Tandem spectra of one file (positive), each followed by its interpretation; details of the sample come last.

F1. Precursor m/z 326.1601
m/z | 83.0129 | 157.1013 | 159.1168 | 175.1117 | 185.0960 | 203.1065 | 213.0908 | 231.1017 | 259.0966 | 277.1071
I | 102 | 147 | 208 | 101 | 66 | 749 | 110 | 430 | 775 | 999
assignment | C4H3O2+ | C12H13+ loss of C4H11NO6 | C12H15+ loss of C4H9NO6 | C12H15O+ loss of C4H9NO5 | C13H13O+ loss of C3H11NO5 | C13H15O2+ loss of C3H9NO4 | C14H13O2+ loss of C2H11NO4 | C14H15O3+ loss of C2H9NO3 | C15H15O4+ loss of CH9NO2 | C15H17O5+ loss of CH7NO
Result: Likely formula C16H20O6 ([M+NH4]+, ion C16H24NO6+). It comes off at 416 s.
Candidates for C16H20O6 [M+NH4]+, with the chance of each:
  COC1OC(=O)CC2C3CCCC4(C)C(=O)OC(C34)C3OC123 (23%)
  COC1OC(=O)C=C2C3CCCC4(C)C(=O)OC(C(O)C21)C34 (3%)
  not listed (74%)

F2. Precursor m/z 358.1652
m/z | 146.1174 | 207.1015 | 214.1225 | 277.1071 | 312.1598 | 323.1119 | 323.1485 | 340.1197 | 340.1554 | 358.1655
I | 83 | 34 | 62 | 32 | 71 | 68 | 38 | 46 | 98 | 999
assignment | C7H16NO2+ | C12H15O3+ loss of C8H9NO2 | C14H16NO+ loss of C6H8O4 | C15H17O5+ loss of C5H7N | C19H22NO3+ loss of CH2O2 | - | - | - | C20H22NO4+ loss of H2O | C20H24NO5+ precursor
Result: The ion is C20H24NO5+. It comes off at 259 s.

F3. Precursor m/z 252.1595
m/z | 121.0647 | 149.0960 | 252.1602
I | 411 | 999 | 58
assignment | C8H9O+ loss of C6H13NO2 | C10H13O+ loss of C4H9NO2 | C14H22NO3+ precursor
Result: The ion is C14H22NO3+. It comes off at 252 s.

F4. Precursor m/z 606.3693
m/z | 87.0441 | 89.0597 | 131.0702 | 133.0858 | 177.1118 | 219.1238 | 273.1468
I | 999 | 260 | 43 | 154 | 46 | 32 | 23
assignment | C4H7O2+ | C4H9O2+ | C6H11O3+ | C6H13O3+ | C8H17O4+ | - | -
Result: Likely formula C26H52O14 ([M+NH4]+, ion C26H56NO14+). It comes off at 317 s.
Candidates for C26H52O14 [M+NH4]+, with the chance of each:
  CC(=O)OCCOCCOCCOCCOCCOCCOCCOCCOCCOCCOCCOCCO (in silico) (23%)
  not listed (77%)

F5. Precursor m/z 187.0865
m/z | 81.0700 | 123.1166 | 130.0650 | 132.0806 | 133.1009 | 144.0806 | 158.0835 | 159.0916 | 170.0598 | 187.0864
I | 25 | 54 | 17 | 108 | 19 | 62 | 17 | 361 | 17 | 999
assignment | - | - | C9H8N+ loss of C2H3NO | C9H10N+ loss of C2HNO | - | C10H10N+ loss of HNCO | - | C10H11N2+ loss of CO | C11H8NO+ loss of NH3 | C11H11N2O+ precursor
Result: Likely formula C11H10N2O ([M+H]+, ion C11H11N2O+). Class: Indoles and derivatives. It comes off at 381 s.

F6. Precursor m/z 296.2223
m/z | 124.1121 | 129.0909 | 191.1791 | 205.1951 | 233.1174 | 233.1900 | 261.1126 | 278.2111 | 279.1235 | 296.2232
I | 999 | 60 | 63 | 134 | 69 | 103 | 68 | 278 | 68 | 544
assignment | C8H14N+ loss of C9H16O3 | C7H13O2+ loss of C10H17NO | C14H23+ loss of C3H7NO3 | C15H25+ loss of C2H5NO3 | - | C16H25O+ loss of CH5NO2 | - | C17H28NO2+ loss of H2O | - | C17H30NO3+ precursor
Result: The ion is C17H30NO3+. It comes off at 372 s.
Candidates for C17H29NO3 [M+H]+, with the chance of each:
  CC(=O)C(C)CCCCC(=O)NC1C2CCC(C2)C1CO (15%)
  not listed (85%)

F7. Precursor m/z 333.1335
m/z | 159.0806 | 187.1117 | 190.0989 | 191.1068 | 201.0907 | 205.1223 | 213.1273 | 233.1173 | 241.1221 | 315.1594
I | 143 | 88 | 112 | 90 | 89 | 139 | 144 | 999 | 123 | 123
assignment | C11H11O+ loss of C7H10O5 | C13H15O+ loss of C5H6O5 | C12H14O2+• | C12H15O2+ loss of C6H6O4 | C13H13O2+ loss of C5H8O4 | C13H17O2+ loss of C5H4O4 | C15H17O+ loss of C3H4O5 | C14H17O3+ loss of C4H4O3 | C16H17O2+ loss of C2H4O4 | -
Result: Tentative composition C18H21O6+. It comes off at 436 s.

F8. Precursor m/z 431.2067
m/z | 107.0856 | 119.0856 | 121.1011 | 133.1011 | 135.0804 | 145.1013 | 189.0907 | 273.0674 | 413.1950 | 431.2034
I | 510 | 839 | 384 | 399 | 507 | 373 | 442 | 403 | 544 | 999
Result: No annotation. It comes off at 464 s.

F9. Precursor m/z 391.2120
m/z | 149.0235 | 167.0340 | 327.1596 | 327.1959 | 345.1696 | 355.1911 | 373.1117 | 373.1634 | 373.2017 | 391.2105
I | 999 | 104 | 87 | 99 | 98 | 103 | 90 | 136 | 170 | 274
assignment | C8H5O3+ | C8H7O4+ | C20H23O4+ loss of C2H8O2 | C21H27O3+ loss of CH2O2 + H2O | C20H25O5+ loss of C2H6O | C22H27O4+ loss of 2 H2O | - | - | C22H29O5+ loss of H2O | C22H31O6+ precursor
Result: The ion is C22H31O6+. It comes off at 444 s.

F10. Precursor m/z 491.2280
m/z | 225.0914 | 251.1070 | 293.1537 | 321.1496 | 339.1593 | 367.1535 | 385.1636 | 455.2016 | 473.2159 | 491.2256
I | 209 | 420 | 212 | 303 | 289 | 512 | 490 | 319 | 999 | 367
assignment | C15H13O2+ | C17H15O2+ | C20H21O2+ loss of C6H14O7 | - | C21H23O4+ loss of C5H12O5 | - | C22H25O6+ loss of C4H10O3 | - | C26H33O8+ loss of H2O | C26H35O9+ precursor
Result: The ion is C26H35O9+. It comes off at 451 s.

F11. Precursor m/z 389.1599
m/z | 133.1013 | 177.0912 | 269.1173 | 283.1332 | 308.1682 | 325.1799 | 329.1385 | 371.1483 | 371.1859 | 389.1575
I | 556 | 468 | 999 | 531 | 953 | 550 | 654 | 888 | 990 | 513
assignment | C10H13+ | C11H13O2+ | C17H17O3+ loss of C4H8O4 | C18H19O3+ loss of C3H6O4 | - | - | C19H21O5+ loss of C2H4O2 | C21H23O6+ loss of H2O | - | C21H25O7+ precursor
Result: The ion is C21H25O7+. It comes off at 461 s.

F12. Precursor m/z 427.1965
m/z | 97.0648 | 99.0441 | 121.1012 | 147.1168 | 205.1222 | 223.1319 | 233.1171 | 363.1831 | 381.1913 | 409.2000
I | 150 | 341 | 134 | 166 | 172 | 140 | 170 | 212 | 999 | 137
assignment | C6H9O+ | C5H7O2+ | - | C11H15+ | C13H17O2+ | C13H19O3+ | C14H17O3+ loss of C7H14O6 | - | C20H29O7+ loss of CH2O2 | -
Result: Tentative composition C21H31O9+. It comes off at 426 s.

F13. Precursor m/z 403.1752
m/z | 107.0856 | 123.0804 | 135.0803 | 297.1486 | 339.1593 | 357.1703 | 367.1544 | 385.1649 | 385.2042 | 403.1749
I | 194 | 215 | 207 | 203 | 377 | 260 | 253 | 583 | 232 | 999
assignment | C8H11+ | C8H11O+ | C9H11O+ | C19H21O3+ loss of C3H6O4 | C21H23O4+ loss of CH2O2 + H2O | C21H25O5+ loss of CH2O2 | C22H23O5+ loss of 2 H2O | C22H25O6+ loss of H2O | - | C22H27O7+ precursor
Result: The ion is C22H27O7+. It comes off at 393 s.

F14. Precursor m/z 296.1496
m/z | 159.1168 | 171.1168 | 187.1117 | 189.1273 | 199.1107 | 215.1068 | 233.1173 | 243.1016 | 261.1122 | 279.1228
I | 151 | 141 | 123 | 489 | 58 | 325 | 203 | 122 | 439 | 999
assignment | C12H15+ loss of C3H7NO5 | - | C13H15O+ loss of C2H7NO4 | - | C14H15O+ loss of CH7NO4 | C14H15O2+ loss of CH7NO3 | C14H17O3+ loss of CH5NO2 | C15H15O3+ loss of 2 H2O + NH3 | C15H17O4+ loss of H2O + NH3 | C15H19O5+ loss of NH3
Result: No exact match. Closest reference: Ambrosic acid, C=C(C(=O)O)C1CC2(C)C(=O)CCC23OC1CC3C ([M+NH4]+ 282.1700), shifted by +13.9793 (+O -H2). (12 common, 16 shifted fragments) So [M+NH4]+ of C15H18O5. The formula is firmer than the structure. It comes off at 400 s.

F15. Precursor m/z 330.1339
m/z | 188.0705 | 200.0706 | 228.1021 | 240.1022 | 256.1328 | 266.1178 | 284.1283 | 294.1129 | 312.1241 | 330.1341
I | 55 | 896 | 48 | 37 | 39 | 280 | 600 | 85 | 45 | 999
assignment | C11H10NO2+ loss of C7H10O3 | C12H10NO2+ loss of C6H10O3 | C14H14NO2+ loss of C4H6O3 | C15H14NO2+ loss of C3H6O3 | C16H18NO2+ loss of C2H2O3 | C17H16NO2+ loss of CH2O2 + H2O | C17H18NO3+ loss of CH2O2 | C18H16NO3+ loss of 2 H2O | C18H18NO4+ loss of H2O | C18H20NO5+ precursor
Result: The ion is C18H20NO5+. It comes off at 418 s.

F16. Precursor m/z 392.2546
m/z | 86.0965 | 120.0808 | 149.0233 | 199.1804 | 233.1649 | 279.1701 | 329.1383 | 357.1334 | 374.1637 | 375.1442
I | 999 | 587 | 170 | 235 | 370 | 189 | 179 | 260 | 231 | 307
assignment | C5H12N+ | C8H10N+ | C8H5O3+ | C11H23N2O+ loss of C10H11NO3 | C14H21N2O+ loss of C7H13NO3 | C15H23N2O3+ loss of C6H11NO | - | - | - | -
Result: The ion is C21H34N3O4+. It comes off at 331 s.
Candidates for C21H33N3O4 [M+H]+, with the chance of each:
  Leu-Phe-Leu, CC(C)CC(N)C(=O)NC(Cc1ccccc1)C(=O)NC(CC(C)C)C(=O)O (9%)
  Leu-Phe-Ile, CCC(C)C(NC(=O)C(Cc1ccccc1)NC(=O)C(N)CC(C)C)C(=O)O (6%)
  Ile-Phe-Leu, CCC(C)C(N)C(=O)NC(Cc1ccccc1)C(=O)NC(CC(C)C)C(=O)O (6%)
  Leu-Leu-Phe, CC(C)CC(N)C(=O)NC(CC(C)C)C(=O)NC(Cc1ccccc1)C(=O)O (6%)
  Ile-Phe-Ile, CCC(C)C(N)C(=O)NC(Cc1ccccc1)C(=O)NC(C(=O)O)C(C)CC (5%)
  not listed (68%)

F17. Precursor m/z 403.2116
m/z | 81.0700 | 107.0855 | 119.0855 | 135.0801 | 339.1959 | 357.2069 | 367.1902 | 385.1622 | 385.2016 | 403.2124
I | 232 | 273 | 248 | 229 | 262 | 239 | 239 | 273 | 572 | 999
assignment | C6H9+ | C8H11+ | C9H11+ | C9H11O+ | C22H27O3+ loss of CH2O2 + H2O | C22H29O4+ loss of CH2O2 | C23H27O4+ loss of 2 H2O | - | C23H29O5+ loss of H2O | C23H31O6+ precursor
Result: The ion is C23H31O6+. It comes off at 470 s.

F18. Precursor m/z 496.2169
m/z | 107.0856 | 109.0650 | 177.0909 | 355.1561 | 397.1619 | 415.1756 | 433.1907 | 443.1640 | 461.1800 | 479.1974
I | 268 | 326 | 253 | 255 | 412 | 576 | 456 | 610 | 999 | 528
assignment | C8H11+ | C7H9O+ | C11H13O2+ | - | - | C23H27O7+ loss of CH7NO3 | - | - | C24H29O9+ loss of H2O + NH3 | -
Result: Likely formula C24H30O10 ([M+NH4]+, ion C24H34NO10+). It comes off at 348 s.

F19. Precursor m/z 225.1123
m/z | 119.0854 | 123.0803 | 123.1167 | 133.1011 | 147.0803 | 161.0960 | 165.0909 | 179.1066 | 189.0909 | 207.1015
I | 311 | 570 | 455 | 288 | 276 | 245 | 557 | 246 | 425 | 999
assignment | C9H11+ loss of C3H6O4 | C8H11O+ loss of C4H6O3 | C9H15+ loss of C3H2O4 | C10H13+ loss of C2H4O4 | C10H11O+ loss of C2H6O3 | C11H13O+ loss of CH2O2 + H2O | C10H13O2+ loss of C2H4O2 | C11H15O2+ loss of CH2O2 | C12H13O2+ loss of 2 H2O | C12H15O3+ loss of H2O
Result: The ion is C12H17O4+. It comes off at 378 s.

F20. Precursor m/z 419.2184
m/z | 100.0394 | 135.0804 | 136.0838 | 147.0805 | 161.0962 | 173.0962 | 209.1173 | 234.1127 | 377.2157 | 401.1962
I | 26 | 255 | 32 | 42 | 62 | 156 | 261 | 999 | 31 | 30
assignment | - | C9H11O+ | - | C10H11O+ | C11H13O+ | C12H13O+ | C12H17O3+ | C13H16NO3+ loss of C9H15NO3 | - | -
Result: Likely formula C22H27NO6 ([M+NH4]+, ion C22H31N2O6+). Class: Benzene and substituted derivatives. It comes off at 445 s.
Candidates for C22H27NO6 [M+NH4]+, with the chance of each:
  CC(C)(c1ccc(OCC(O)CO)cc1)c1ccc(OCC2CNC(=O)O2)cc1 (in silico) (19%)
  not listed (81%)

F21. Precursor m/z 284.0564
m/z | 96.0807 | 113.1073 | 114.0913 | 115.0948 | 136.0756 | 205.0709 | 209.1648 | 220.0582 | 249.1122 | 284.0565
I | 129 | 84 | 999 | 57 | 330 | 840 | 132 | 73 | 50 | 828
assignment | C6H10N+ loss of C4H3F3O3S | - | C6H12NO+ loss of C4HF3O2S | - | C8H10NO+ loss of C2H3F3O2S | C9H10F3NO+• | - | C9H9F3NO2+ loss of CH4OS | - | C10H13F3NO3S+ precursor
Result: Likely formula C10H12F3NO3S ([M+H]+, ion C10H13F3NO3S+). Class: Pyridines and derivatives. It comes off at 292 s.
Candidates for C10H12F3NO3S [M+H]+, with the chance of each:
  Cc1c(OCC(F)(F)F)ccnc1CS(C)(=O)=O (18%)
  not listed (82%)

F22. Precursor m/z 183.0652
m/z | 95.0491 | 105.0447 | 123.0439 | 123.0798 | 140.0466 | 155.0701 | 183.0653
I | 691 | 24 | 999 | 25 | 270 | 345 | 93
assignment | C6H7O+ loss of C3H4O3 | - | C7H7O2+ loss of C2H4O2 | - | C7H8O3+• | C8H11O3+ loss of CO | C9H11O4+ precursor
Result: [M+H]+ of Syringaldehyde (C9H10O4); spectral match. COc1cc(C=O)cc(OC)c1O. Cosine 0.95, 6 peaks. It comes off at 272 s.

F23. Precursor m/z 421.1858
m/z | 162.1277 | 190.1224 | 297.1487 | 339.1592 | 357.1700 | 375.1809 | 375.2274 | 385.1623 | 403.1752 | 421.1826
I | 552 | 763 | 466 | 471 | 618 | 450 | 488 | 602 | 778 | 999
assignment | - | - | C19H21O3+ loss of C3H8O5 | C21H23O4+ loss of CH6O4 | C21H25O5+ loss of CH2O2 + H2O | C21H27O6+ loss of CH2O2 | - | - | C22H27O7+ loss of H2O | C22H29O8+ precursor
Result: Likely formula C22H28O8 ([M+H]+, ion C22H29O8+). It comes off at 366 s.

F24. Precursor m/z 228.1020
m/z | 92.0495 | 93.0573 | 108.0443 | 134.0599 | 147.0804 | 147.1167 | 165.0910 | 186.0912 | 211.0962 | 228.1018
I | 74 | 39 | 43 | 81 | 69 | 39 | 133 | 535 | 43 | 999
assignment | C6H6N+ loss of C8H8O2 | - | C6H6NO+ loss of C8H8O | C8H8NO+ loss of C6H6O | C10H11O+ loss of C4H3NO | - | - | C12H12NO+ loss of C2H2O | - | C14H14NO2+ precursor
Result: The ion is C14H14NO2+. It comes off at 374 s.

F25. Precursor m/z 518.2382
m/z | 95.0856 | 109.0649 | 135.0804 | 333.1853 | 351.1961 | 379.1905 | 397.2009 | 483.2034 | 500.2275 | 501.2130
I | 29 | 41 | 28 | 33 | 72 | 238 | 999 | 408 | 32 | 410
assignment | - | C7H9O+ | - | - | C23H27O3+ loss of C4H9NO6 | C24H27O4+ loss of C3H9NO5 | C24H29O5+ loss of C3H7NO4 | - | - | C27H33O9+ loss of NH3
Result: Likely formula C27H32O9 ([M+NH4]+, ion C27H36NO9+). It comes off at 345 s.

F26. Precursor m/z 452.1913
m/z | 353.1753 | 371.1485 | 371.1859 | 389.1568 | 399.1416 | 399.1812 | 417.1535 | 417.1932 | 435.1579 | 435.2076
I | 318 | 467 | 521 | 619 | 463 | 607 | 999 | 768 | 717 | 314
assignment | - | C21H23O6+ loss of CH7NO3 | - | - | - | - | C22H25O8+ loss of H2O + NH3 | - | - | -
Result: The ion is C22H30NO9+. This ion alone may not settle the call. It comes off at 349 s.

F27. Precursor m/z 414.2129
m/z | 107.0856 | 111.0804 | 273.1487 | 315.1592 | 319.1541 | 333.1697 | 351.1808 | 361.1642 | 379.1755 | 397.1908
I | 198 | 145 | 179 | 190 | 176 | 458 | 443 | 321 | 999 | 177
assignment | C8H11+ | C7H11O+ | C17H21O3+ loss of C3H11NO5 | C19H23O4+ loss of CH9NO4 | C18H23O5+ loss of C2H9NO3 | C19H25O5+ loss of CH7NO3 | C19H27O6+ loss of CH5NO2 | C20H25O6+ loss of 2 H2O + NH3 | C20H27O7+ loss of H2O + NH3 | -
Result: Likely formula C20H28O8 ([M+NH4]+, ion C20H32NO8+). It comes off at 403 s.

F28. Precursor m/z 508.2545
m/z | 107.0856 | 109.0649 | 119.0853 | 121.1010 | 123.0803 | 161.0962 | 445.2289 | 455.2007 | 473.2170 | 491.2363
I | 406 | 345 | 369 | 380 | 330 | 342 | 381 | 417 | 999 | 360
assignment | C8H11+ | C7H9O+ | C9H11+ | - | C8H11O+ | C11H13O+ | C21H35NO9+• | - | C26H33O8+ loss of H2O + NH3 | -
Result: The ion is C26H38NO9+. It comes off at 455 s.

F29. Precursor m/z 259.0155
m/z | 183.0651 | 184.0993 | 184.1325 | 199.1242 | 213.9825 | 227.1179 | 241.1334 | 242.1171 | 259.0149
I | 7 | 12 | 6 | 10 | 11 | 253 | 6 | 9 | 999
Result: Unassigned. It comes off at 279 s.

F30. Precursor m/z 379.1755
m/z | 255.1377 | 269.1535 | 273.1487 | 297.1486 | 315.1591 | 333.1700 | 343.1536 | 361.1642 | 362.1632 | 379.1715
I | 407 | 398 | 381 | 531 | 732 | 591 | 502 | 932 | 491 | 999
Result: Unassigned. It comes off at 387 s.

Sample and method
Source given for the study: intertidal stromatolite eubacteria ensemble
MS platform: Q Exactive
Study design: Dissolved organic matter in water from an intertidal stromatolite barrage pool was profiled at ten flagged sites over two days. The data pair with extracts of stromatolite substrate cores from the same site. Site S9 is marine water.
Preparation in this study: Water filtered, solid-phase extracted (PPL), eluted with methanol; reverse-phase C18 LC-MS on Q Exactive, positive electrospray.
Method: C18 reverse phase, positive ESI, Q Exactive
Setting: stromatolite barrage pool
Site: S4
Material: pool water (dissolved organic matter)
Title: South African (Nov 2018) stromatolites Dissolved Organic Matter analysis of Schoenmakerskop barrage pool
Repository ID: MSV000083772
